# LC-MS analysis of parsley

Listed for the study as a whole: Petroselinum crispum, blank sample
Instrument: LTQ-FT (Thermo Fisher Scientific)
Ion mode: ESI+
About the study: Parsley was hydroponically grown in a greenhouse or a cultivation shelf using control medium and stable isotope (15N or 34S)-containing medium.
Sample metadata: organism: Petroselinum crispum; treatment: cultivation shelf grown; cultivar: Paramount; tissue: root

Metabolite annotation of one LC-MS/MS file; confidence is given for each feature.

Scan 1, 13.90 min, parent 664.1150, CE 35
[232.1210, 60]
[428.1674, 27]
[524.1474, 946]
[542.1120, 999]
Ion C20H32N3O18P2+; neutral C20H31N3O18P2, RDBE 8; structure open.

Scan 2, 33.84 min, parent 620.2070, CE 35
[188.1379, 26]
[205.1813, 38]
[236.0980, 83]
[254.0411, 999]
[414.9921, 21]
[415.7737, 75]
Formula only (level 4): C27H28F3N7O7, [M+H]+.
Annotated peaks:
  236.0980 = C6H14N5O5+

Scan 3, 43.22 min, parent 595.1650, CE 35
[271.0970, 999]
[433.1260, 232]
The ion is C27H31O15+. Estimated probability 0.91.
Annotated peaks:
  271.0970 = C16H15O4+

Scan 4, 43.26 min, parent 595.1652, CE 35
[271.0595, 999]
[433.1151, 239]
The ion is C27H31O15+. Estimated probability 1.00.
Annotated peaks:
  271.0595 = C15H11O5+

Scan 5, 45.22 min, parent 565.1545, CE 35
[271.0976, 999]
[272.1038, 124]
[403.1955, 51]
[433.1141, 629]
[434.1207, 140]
The ion is C26H29O14+. Estimated probability 0.91.
Annotated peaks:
  271.0976 = C16H15O4+
  433.1141 = C21H21O10+
  434.1207 = C21H22O10+•

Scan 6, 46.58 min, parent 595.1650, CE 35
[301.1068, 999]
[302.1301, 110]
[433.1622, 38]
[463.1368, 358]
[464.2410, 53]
The ion is C27H31O15+. Estimated probability 0.90.
Annotated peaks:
  301.1068 = C17H17O5+
  302.1301 = C21H18O2+•
  463.1368 = C26H23O8+

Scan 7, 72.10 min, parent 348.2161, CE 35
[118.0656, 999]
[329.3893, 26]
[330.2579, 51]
The ion is C20H30NO4+. Estimated probability 0.93.
Annotated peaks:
  118.0656 = C8H8N+

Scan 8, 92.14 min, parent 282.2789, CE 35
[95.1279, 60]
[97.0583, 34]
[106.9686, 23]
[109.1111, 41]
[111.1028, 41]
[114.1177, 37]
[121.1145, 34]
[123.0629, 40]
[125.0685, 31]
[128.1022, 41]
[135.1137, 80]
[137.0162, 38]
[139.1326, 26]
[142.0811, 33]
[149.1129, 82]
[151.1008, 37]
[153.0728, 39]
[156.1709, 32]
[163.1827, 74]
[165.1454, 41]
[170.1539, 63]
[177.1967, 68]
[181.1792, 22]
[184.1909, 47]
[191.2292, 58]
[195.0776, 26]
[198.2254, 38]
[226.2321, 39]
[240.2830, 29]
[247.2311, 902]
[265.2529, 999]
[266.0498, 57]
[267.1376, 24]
The ion is C18H36NO+. Estimated probability 0.92.
Annotated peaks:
  170.1539 = C10H20NO+
  265.2529 = C18H33O+ loss of NH3
